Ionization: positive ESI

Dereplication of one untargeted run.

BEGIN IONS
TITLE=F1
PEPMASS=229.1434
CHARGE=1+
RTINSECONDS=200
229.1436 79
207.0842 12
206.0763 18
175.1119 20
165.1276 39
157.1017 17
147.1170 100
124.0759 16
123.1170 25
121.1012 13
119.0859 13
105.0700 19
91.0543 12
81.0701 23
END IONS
C12H20O4, [M+H]+: FA 12:2;O2 or an isomer (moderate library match). The places of the oxygens and of any double bond are not determined. Class: fatty acid.
Peak formulas, by exact mass: 81.0701: C6H9+ | 91.0543: C7H7+ | 105.0700: C8H9+ | 119.0859: C9H11+ | 121.1012: C9H13+ | 123.1170: C9H15+ | 147.1170: C11H15+ | 157.1017: C12H13+ | 165.1276: C11H17O+ | 175.1119: C12H15O+ | 229.1436: precursor

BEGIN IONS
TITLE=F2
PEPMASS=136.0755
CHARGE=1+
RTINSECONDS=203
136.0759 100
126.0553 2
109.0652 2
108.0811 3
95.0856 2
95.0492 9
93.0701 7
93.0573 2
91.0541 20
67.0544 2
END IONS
Ion formula C8H10NO+; adduct and structure open. (p = 1.00).
Peak formulas, by exact mass: 67.0544: C5H7+ | 91.0541: C7H7+ | 93.0701: C7H9+ | 95.0492: C6H7O+ | 108.0811: C7H10N+ | 109.0652: C7H9O+ | 136.0759: precursor

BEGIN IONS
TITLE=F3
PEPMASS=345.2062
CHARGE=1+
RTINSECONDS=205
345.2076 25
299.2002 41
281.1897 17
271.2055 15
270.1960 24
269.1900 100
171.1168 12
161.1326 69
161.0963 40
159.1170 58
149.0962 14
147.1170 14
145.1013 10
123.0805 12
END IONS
Ion formula C21H29O4+; adduct and structure open. Likely class: Steroids and steroid derivatives. (p = 0.99).
Peak formulas, by exact mass: 123.0805: C8H11O+ | 145.1013: C11H13+ | 147.1170: C11H15+ | 149.0962: C10H13O+ | 159.1170: C12H15+ | 161.0963: C11H13O+ | 161.1326: C12H17+ | 171.1168: C13H15+ | 269.1900: C19H25O+ | 271.2055: C19H27O+ | 281.1897: C20H25O+ | 299.2002: C20H27O2+ | 345.2076: precursor

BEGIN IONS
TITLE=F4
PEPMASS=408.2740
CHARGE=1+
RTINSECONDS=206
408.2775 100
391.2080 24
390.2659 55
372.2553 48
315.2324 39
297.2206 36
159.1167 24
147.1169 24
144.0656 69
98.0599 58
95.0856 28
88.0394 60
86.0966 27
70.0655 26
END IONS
Unknown.

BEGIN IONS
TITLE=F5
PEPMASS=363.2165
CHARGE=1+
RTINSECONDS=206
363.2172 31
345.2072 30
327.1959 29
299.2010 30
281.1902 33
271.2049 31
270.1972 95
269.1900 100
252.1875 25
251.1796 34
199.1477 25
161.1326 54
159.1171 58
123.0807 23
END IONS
Best formula C21H30O5 as [M+H]+; not identified further.
Peak formulas, by exact mass: 123.0807: C8H11O+ | 159.1171: C12H15+ | 161.1326: C12H17+ | 199.1477: C15H19+ | 251.1796: C19H23+ | 252.1875: C19H24+• | 269.1900: C19H25O+ | 270.1972: C19H26O+• | 271.2049: C19H27O+ | 281.1902: C20H25O+ | 299.2010: C20H27O2+ | 327.1959: C21H27O3+ | 345.2072: C21H29O4+ | 363.2172: precursor

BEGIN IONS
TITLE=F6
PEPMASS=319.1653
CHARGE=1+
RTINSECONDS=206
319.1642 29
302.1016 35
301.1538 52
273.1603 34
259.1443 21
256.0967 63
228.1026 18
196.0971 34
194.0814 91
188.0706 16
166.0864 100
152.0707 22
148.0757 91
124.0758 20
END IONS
C17H23N2O4+; most likely C17H22N2O4 as [M+H]+. No structure assigned. (p = 0.78).
Peak formulas, by exact mass: 124.0758: C7H10NO+ | 148.0757: C9H10NO+ | 152.0707: C8H10NO2+ | 166.0864: C9H12NO2+ | 188.0706: C11H10NO2+ | 194.0814: C10H12NO3+ | 196.0971: C10H14NO3+ | 228.1026: C14H14NO2+ | 256.0967: C15H14NO3+ | 259.1443: C15H19N2O2+ | 273.1603: C16H21N2O2+ | 301.1538: C17H21N2O3+ | 319.1642: precursor

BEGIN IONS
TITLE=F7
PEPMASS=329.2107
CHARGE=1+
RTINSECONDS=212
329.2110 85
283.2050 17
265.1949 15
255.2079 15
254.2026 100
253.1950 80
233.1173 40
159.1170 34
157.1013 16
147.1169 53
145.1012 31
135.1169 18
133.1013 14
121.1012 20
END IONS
Ion formula C21H29O3+; adduct and structure open. Likely class: Steroids and steroid derivatives. (p = 1.00).
Peak formulas, by exact mass: 121.1012: C9H13+ | 133.1013: C10H13+ | 135.1169: C10H15+ | 145.1012: C11H13+ | 147.1169: C11H15+ | 157.1013: C12H13+ | 159.1170: C12H15+ | 233.1173: C14H17O3+ | 253.1950: C19H25+ | 254.2026: C19H26+• | 265.1949: C20H25+ | 283.2050: C20H27O+ | 329.2110: precursor

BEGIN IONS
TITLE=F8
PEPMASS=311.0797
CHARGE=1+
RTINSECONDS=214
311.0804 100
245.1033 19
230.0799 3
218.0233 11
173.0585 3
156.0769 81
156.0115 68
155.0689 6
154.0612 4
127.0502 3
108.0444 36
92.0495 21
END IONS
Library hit: Sulfadimethoxine; C12H14N4O4S; [M+H]+; COc1cc(NS(=O)(=O)c2ccc(N)cc2)nc(OC)n1. Could also be Sulfadoxine (COc1ncnc(NS(=O)(=O)c2ccc(N)cc2)c1OC). Compound class: Benzenoids > Benzene and substituted derivatives.
Peak formulas, by exact mass: 92.0495: C6H6N+ | 108.0444: C6H6NO+ | 127.0502: C5H7N2O2+ | 154.0612: C6H8N3O2+ | 156.0115: C6H6NO2S+ | 156.0769: C6H10N3O2+ | 218.0233: C6H8N3O4S+ | 245.1033: C12H13N4O2+ | 311.0804: precursor

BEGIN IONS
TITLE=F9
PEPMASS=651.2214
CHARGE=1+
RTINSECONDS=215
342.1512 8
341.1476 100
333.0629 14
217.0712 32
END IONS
No confident match or formula.

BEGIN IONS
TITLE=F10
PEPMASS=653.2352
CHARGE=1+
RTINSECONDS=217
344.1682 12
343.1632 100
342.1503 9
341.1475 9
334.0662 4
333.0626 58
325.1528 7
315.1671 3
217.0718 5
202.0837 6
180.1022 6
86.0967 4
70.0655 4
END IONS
Unknown.

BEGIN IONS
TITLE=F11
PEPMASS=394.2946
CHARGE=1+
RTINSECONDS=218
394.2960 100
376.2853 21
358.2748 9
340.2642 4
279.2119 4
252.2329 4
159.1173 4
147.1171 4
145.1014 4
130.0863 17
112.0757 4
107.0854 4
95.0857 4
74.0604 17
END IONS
Ion formula C23H40NO4+; adduct and structure open. (p = 0.94).
Peak formulas, by exact mass: 74.0604: C3H8NO+ | 95.0857: C7H11+ | 107.0854: C8H11+ | 112.0757: C6H10NO+ | 130.0863: C6H12NO2+ | 145.1014: C11H13+ | 147.1171: C11H15+ | 159.1173: C12H15+ | 252.2329: C16H30NO+ | 279.2119: C21H27+ | 340.2642: C23H34NO+ | 358.2748: C23H36NO2+ | 376.2853: C23H38NO3+ | 394.2960: precursor

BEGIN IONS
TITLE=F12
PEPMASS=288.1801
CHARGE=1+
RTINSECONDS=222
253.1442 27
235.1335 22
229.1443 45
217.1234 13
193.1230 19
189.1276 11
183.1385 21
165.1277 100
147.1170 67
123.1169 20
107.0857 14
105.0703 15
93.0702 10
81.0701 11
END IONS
C14H26NO5+; most likely C14H22O5 as [M+NH4]+. No structure assigned. (p = 0.99).
Peak formulas, by exact mass: 81.0701: C6H9+ | 93.0702: C7H9+ | 105.0703: C8H9+ | 107.0857: C8H11+ | 123.1169: C9H15+ | 147.1170: C11H15+ | 165.1277: C11H17O+ | 183.1385: C11H19O2+ | 189.1276: C13H17O+ | 193.1230: C12H17O2+ | 217.1234: C14H17O2+ | 229.1443: C12H21O4+ | 235.1335: C14H19O3+ | 253.1442: C14H21O4+

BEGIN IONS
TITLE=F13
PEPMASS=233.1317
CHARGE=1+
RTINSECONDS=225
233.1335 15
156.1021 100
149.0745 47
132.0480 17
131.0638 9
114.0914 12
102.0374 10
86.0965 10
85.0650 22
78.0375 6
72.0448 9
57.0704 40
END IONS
C10H21N2O2S+; most likely C10H20N2O2S as [M+H]+. No structure assigned. Likely class: Carboxylic acids and derivatives. (p = 0.99).
Peak formulas, by exact mass: 57.0704: C4H9+ | 72.0448: C3H6NO+ | 78.0375: C2H8NS+ | 85.0650: C5H9O+ | 86.0965: C5H12N+ | 102.0374: C4H8NS+ | 114.0914: C6H12NO+ | 131.0638: C5H11N2S+ | 132.0480: C5H10NOS+ | 149.0745: C5H13N2OS+ | 156.1021: C8H14NO2+ | 233.1335: precursor
Structure candidates for C10H20N2O2S [M+H]+, most likely first: CCC(C)C(=O)NCCC(=O)NCCS (in silico), p=0.15 | not listed, p=0.85

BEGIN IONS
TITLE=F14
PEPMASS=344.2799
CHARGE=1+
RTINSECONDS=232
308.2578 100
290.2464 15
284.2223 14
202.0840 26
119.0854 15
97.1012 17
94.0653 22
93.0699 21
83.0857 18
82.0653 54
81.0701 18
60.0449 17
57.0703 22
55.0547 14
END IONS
Best ion formula, uncertain: C19H38NO4+. (p = 0.74).
Peak formulas, by exact mass: 55.0547: C4H7+ | 57.0703: C4H9+ | 60.0449: C2H6NO+ | 81.0701: C6H9+ | 82.0653: C5H8N+ | 83.0857: C6H11+ | 93.0699: C7H9+ | 94.0653: C6H8N+ | 97.1012: C7H13+ | 119.0854: C9H11+ | 284.2223: C16H30NO3+ | 308.2578: C19H34NO2+

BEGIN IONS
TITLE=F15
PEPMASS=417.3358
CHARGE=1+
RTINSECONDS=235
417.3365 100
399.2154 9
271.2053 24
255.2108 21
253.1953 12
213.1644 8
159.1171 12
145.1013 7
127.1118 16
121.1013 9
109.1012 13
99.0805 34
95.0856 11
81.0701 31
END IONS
Ion formula C27H45O3+; adduct and structure open. Likely class: Steroids and steroid derivatives. (p = 1.00).
Peak formulas, by exact mass: 81.0701: C6H9+ | 95.0856: C7H11+ | 99.0805: C6H11O+ | 109.1012: C8H13+ | 121.1013: C9H13+ | 127.1118: C8H15O+ | 145.1013: C11H13+ | 159.1171: C12H15+ | 213.1644: C16H21+ | 255.2108: C19H27+ | 271.2053: C19H27O+ | 417.3365: precursor

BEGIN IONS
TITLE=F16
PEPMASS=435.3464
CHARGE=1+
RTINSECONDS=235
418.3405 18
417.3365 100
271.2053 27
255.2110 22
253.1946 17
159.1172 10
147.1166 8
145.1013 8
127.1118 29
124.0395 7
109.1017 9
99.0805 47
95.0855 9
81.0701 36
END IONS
Ion formula C27H47O4+; adduct and structure open. Likely class: Steroids and steroid derivatives. (p = 1.00).
Peak formulas, by exact mass: 81.0701: C6H9+ | 95.0855: C7H11+ | 99.0805: C6H11O+ | 109.1017: C8H13+ | 127.1118: C8H15O+ | 145.1013: C11H13+ | 147.1166: C11H15+ | 159.1172: C12H15+ | 417.3365: C27H45O3+

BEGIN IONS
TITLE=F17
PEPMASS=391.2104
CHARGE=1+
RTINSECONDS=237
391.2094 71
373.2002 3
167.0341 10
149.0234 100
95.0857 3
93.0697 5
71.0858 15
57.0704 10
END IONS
C20H32NaO6+; most likely C20H32O6 as [M+Na]+. No structure assigned. (p = 0.95).
Peak formulas, by exact mass: 57.0704: C4H9+ | 71.0858: C5H11+ | 93.0697: C7H9+ | 149.0234: C8H5O3+ | 167.0341: C8H7O4+ | 391.2094: precursor

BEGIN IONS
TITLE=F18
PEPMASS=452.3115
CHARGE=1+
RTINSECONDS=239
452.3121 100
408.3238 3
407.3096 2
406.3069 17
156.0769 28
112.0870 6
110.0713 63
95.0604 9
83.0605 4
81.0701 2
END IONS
C24H42N3O5+; most likely C24H41N3O5 as [M+H]+. No structure assigned. Likely class: Carboxylic acids and derivatives. (p = 0.92).
Peak formulas, by exact mass: 83.0605: C4H7N2+ | 95.0604: C5H7N2+ | 110.0713: C5H8N3+ | 112.0870: C5H10N3+ | 156.0769: C6H10N3O2+ | 406.3069: C23H40N3O3+ | 408.3238: C23H42N3O3+ | 452.3121: precursor
Structure candidates for C24H41N3O5 [M+H]+, most likely first: O=C(O)CCCCCCCCCCCCCCCCC(=O)NC(Cc1cnc[nH]1)C(=O)O (in silico), p=0.09 | O=C(CCCCCCCC1OC1CCCCCCCCO)NC(Cc1cnc[nH]1)C(=O)O (in silico), p=0.05 | not listed, p=0.86

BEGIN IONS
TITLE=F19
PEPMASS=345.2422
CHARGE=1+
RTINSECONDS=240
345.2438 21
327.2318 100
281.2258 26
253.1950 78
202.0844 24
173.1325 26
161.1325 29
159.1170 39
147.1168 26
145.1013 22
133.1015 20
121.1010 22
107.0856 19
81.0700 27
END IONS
Ion formula C22H33O3+; adduct and structure open. (p = 1.00).
Peak formulas, by exact mass: 81.0700: C6H9+ | 107.0856: C8H11+ | 121.1010: C9H13+ | 133.1015: C10H13+ | 145.1013: C11H13+ | 147.1168: C11H15+ | 159.1170: C12H15+ | 161.1325: C12H17+ | 173.1325: C13H17+ | 253.1950: C19H25+ | 281.2258: C21H29+ | 327.2318: C22H31O2+ | 345.2438: precursor

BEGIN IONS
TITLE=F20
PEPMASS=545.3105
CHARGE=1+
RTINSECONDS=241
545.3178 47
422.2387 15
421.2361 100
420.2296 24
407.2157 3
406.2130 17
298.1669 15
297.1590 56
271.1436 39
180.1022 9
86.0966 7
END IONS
Not annotated.
